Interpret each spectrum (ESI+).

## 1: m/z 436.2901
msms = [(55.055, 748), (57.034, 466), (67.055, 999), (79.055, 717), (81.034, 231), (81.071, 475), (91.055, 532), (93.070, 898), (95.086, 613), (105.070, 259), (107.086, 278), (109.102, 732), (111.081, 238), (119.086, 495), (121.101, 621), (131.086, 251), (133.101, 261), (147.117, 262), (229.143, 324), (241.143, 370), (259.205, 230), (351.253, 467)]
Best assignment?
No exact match. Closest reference: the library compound, CC(O)C=CC1C(C)C(OC2OC(CO)C(O)C(O)C2O)C(O)CC1(C)C ([M+NH4]+ 408.2592), shifted by +28.0313 (+C2H4). 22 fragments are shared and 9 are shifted. That gives C21H38O8 ([M+NH4]+). Treat the relationship as a lead only. RT = 212 s.
Fragment ions: 147.117 C11H15+ | 131.086 C10H11+ | 119.086 C9H11+ | 111.081 C7H11O+ | 109.102 C8H13+ | 107.086 C8H11+ | 105.070 C8H9+ | 95.086 C7H11+ | 93.070 C7H9+ | 91.055 C7H7+ | 81.071 C6H9+ | 81.034 C5H5O+ | 79.055 C6H7+ | 67.055 C5H7+ | 57.034 C3H5O+ | 55.055 C4H7+

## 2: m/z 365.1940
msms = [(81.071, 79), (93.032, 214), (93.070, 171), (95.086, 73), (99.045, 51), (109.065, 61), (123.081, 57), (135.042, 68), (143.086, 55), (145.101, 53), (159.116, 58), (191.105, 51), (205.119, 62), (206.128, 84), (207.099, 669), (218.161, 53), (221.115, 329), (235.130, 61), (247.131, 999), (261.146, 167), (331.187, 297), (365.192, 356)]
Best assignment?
Ion C18H30NaO6+, likely [M+Na]+ of C18H30O6; structure open. RT = 214 s.
Fragment ions: 365.192 precursor | 261.146 C14H22NaO3+ | 247.131 C13H20NaO3+ | 235.130 C12H20NaO3+ | 221.115 C11H18NaO3+ | 207.099 C10H16NaO3+ | 191.105 C10H16NaO2+ | 145.101 C11H13+ | 143.086 C11H11+ | 135.042 C6H8NaO2+ | 123.081 C8H11O+ | 109.065 C7H9O+ | 99.045 C5H7O2+ | 95.086 C7H11+ | 93.070 C7H9+ | 93.032 C4H6NaO+ | 81.071 C6H9+

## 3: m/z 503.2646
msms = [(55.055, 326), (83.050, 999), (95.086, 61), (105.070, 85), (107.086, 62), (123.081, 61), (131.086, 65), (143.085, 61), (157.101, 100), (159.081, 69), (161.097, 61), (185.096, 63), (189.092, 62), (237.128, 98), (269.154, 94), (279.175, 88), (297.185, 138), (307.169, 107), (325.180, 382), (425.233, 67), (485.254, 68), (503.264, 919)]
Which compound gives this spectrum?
The ion is C28H39O8+. RT = 217 s.
Fragment ions: 503.264 precursor | 485.254 C28H37O7+ (H2O lost) | 425.233 C26H33O5+ (C2H6O3 lost) | 325.180 C21H25O3+ | 307.169 C21H23O2+ | 297.185 C20H25O2+ | 279.175 C20H23O+ | 269.154 C18H21O2+ | 237.128 C17H17O+ | 189.092 C12H13O2+ | 185.096 C13H13O+ | 161.097 C11H13O+ | 159.081 C11H11O+ | 157.101 C12H13+ | 143.085 C11H11+ | 131.086 C10H11+ | 123.081 C8H11O+ | 107.086 C8H11+ | 105.070 C8H9+ | 95.086 C7H11+ | 83.050 C5H7O+ | 55.055 C4H7+

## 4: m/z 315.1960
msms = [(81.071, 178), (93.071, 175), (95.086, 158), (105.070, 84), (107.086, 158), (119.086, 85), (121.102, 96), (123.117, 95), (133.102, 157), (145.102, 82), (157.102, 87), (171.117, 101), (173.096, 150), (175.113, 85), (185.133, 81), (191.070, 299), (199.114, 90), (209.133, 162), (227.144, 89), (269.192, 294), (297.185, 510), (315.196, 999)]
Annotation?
The ion is C20H27O3+. RT = 222 s.
Fragment ions: 315.196 precursor | 297.185 C20H25O2+ (H2O lost) | 269.192 C19H25O+ (CH2O2 lost) | 227.144 C16H19O+ (C4H8O2 lost) | 209.133 C16H17+ | 191.070 C11H11O3+ | 185.133 C14H17+ | 175.113 C12H15O+ | 171.117 C13H15+ | 157.102 C12H13+ | 145.102 C11H13+ | 123.117 C9H15+ | 119.086 C9H11+ | 107.086 C8H11+ | 105.070 C8H9+ | 95.086 C7H11+ | 93.071 C7H9+ | 81.071 C6H9+

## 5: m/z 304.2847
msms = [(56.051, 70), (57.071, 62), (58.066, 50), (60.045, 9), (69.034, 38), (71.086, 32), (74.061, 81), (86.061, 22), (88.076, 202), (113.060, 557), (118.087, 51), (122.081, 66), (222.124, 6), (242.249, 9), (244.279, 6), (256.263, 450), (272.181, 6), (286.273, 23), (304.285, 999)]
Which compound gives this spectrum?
The ion is C17H38NO3+. RT = 224 s.
Fragment ions: 304.285 precursor | 256.263 C16H34NO+ (CH4O2 lost) | 122.081 C4H12NO3+ | 118.087 C5H12NO2+ | 113.060 C6H9O2+ | 88.076 C4H10NO+ | 74.061 C3H8NO+ | 71.086 C5H11+ | 69.034 C4H5O+ | 58.066 C3H8N+ | 57.071 C4H9+ | 56.051 C3H6N+

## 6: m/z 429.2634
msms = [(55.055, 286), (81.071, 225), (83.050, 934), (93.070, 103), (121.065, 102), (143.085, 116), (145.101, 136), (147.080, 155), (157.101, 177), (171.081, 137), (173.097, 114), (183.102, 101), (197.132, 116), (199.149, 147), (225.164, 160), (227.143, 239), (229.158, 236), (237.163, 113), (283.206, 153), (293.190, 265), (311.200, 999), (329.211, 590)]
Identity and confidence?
The ion is C26H37O5+. RT = 225 s.
Fragment ions: 329.211 C21H29O3+ | 311.200 C21H27O2+ | 293.190 C21H25O+ | 283.206 C20H27O+ | 227.143 C16H19O+ | 225.164 C17H21+ | 199.149 C15H19+ | 197.132 C15H17+ | 183.102 C10H15O3+ | 173.097 C12H13O+ | 171.081 C12H11O+ | 157.101 C12H13+ | 147.080 C10H11O+ | 145.101 C11H13+ | 143.085 C11H11+ | 121.065 C8H9O+ | 93.070 C7H9+ | 83.050 C5H7O+ | 81.071 C6H9+ | 55.055 C4H7+

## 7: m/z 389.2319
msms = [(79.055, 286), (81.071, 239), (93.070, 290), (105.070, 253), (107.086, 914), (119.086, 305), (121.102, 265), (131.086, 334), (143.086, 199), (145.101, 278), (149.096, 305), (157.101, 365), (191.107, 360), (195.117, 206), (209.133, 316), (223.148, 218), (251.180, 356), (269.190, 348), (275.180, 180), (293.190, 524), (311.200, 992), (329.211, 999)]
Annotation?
Ion C23H33O5+, likely [M+H]+ of C23H32O5; structure open. RT = 225 s.
Chance of each structure for C23H32O5 [M+H]+: CC(=O)OC1CCC2(C)C(CC(=O)C3C4CCC(C(C)=O)C4(C)CC(=O)C32)C1 (in silico), p=7% | CC(=O)OC1CCC2(C)C(C1)C(=O)C=C1C2CCC2(C)C(C(C)=O)CCC12O, p=6% | not listed, p=87%
Fragment ions: 329.211 C21H29O3+ (C2H4O2 lost) | 311.200 C21H27O2+ (C2H6O3 lost) | 293.190 C21H25O+ (C2H8O4 lost) | 275.180 C21H23+ | 269.190 C19H25O+ | 251.180 C19H23+ | 223.148 C17H19+ | 209.133 C16H17+ | 195.117 C15H15+ | 191.107 C12H15O2+ | 157.101 C12H13+ | 149.096 C10H13O+ | 145.101 C11H13+ | 143.086 C11H11+ | 131.086 C10H11+ | 119.086 C9H11+ | 107.086 C8H11+ | 105.070 C8H9+ | 93.070 C7H9+ | 81.071 C6H9+ | 79.055 C6H7+

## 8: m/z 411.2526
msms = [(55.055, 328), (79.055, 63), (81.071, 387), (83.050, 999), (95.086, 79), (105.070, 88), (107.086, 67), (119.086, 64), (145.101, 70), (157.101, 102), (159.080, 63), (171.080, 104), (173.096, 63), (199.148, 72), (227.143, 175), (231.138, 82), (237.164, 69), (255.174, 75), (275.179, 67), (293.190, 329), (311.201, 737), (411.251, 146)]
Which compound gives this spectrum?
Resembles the [M+H-H2O]+ spectrum of vibsanin B (CC(C)=CCCC1(C)C=CC(OC(=O)C=C(C)C)C(C)(O)C=CC(=O)C(CO)=CC1, m/z 399.2530); the precursor differs by +C. 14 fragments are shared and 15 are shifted. That gives C26H35O4+. The formula is firmer than the structure. RT = 225 s.
Fragment ions: 411.251 precursor | 311.201 C21H27O2+ | 293.190 C21H25O+ | 255.174 C18H23O+ | 173.096 C12H13O+ | 171.080 C12H11O+ | 159.080 C11H11O+ | 157.101 C12H13+ | 145.101 C11H13+ | 119.086 C9H11+ | 107.086 C8H11+ | 105.070 C8H9+ | 95.086 C7H11+ | 83.050 C5H7O+ | 81.071 C6H9+ | 79.055 C6H7+ | 55.055 C4H7+

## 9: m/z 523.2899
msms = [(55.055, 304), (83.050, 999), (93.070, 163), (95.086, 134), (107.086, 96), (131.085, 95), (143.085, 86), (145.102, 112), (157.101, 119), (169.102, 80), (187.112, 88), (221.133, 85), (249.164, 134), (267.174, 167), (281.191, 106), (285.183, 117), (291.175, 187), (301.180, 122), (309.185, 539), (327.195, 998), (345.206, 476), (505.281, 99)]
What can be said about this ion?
The ion is C28H43O9+. RT = 226 s.
Fragment ions: 505.281 C28H41O8+ (H2O lost) | 345.206 C21H29O4+ | 327.195 C21H27O3+ | 301.180 C19H25O3+ | 281.191 C20H25O+ | 267.174 C19H23O+ | 249.164 C19H21+ | 221.133 C17H17+ | 187.112 C13H15O+ | 169.102 C13H13+ | 157.101 C12H13+ | 145.102 C11H13+ | 143.085 C11H11+ | 131.085 C10H11+ | 107.086 C8H11+ | 95.086 C7H11+ | 93.070 C7H9+ | 83.050 C5H7O+ | 55.055 C4H7+

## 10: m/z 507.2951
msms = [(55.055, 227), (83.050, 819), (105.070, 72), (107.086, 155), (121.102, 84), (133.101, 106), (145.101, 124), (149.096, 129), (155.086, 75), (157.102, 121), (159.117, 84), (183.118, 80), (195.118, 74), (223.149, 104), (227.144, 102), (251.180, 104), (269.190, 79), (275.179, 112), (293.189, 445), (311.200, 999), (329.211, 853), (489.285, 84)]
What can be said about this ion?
Ion C28H43O8+, likely [M+H]+ of C28H42O8; structure open. Likely class: Steroids and steroid derivatives. RT = 227 s.
Fragment ions: 489.285 C28H41O7+ (H2O lost) | 311.200 C21H27O2+ | 275.179 C21H23+ | 269.190 C19H25O+ | 251.180 C19H23+ | 227.144 C16H19O+ | 223.149 C17H19+ | 195.118 C15H15+ | 183.118 C14H15+ | 159.117 C12H15+ | 157.102 C12H13+ | 155.086 C12H11+ | 149.096 C10H13O+ | 145.101 C11H13+ | 107.086 C8H11+ | 105.070 C8H9+ | 83.050 C5H7O+ | 55.055 C4H7+

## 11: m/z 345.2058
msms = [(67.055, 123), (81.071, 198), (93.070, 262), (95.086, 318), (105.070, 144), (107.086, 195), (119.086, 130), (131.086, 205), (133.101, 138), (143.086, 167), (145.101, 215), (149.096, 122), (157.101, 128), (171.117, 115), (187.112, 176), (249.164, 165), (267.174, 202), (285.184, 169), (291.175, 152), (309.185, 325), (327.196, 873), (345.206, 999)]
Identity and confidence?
The ion is C21H29O4+. May be an in-source fragment of scan 9. RT = 227 s.
Fragment ions: 345.206 precursor | 327.196 C21H27O3+ (H2O lost) | 291.175 C21H23O+ (3 H2O lost) | 249.164 C19H21+ (C2H8O4 lost) | 187.112 C13H15O+ | 171.117 C13H15+ | 157.101 C12H13+ | 149.096 C10H13O+ | 145.101 C11H13+ | 143.086 C11H11+ | 131.086 C10H11+ | 119.086 C9H11+ | 107.086 C8H11+ | 105.070 C8H9+ | 95.086 C7H11+ | 93.070 C7H9+ | 81.071 C6H9+ | 67.055 C5H7+

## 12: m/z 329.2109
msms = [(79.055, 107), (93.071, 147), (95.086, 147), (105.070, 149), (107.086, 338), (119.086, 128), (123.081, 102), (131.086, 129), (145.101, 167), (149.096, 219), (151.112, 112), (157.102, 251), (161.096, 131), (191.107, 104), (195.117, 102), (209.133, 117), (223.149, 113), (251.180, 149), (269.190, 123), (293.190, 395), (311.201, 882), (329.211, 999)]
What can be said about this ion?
The ion is C21H29O3+. Possibly an in-source product of scan 6. RT = 227 s.
Fragment ions: 329.211 precursor | 311.201 C21H27O2+ (H2O lost) | 293.190 C21H25O+ (2 H2O lost) | 269.190 C19H25O+ (C2H4O2 lost) | 251.180 C19H23+ (C2H6O3 lost) | 223.149 C17H19+ | 209.133 C16H17+ | 195.117 C15H15+ | 191.107 C12H15O2+ | 161.096 C11H13O+ | 157.102 C12H13+ | 151.112 C10H15O+ | 149.096 C10H13O+ | 145.101 C11H13+ | 131.086 C10H11+ | 123.081 C8H11O+ | 119.086 C9H11+ | 107.086 C8H11+ | 105.070 C8H9+ | 95.086 C7H11+ | 93.071 C7H9+ | 79.055 C6H7+

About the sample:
Sample origin: Marsdenia verrucosa
Acquired on: Q Exactive
Study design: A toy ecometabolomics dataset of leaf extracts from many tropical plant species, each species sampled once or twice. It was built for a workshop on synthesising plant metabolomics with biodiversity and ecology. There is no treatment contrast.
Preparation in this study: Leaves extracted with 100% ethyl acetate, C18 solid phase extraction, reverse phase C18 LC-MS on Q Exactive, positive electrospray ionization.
Extract: ethyl acetate (100%)
Method: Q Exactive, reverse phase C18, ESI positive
Material: leaves
Dataset: sdiv ecometabolomics toydataset
Keywords: ecometabolomics
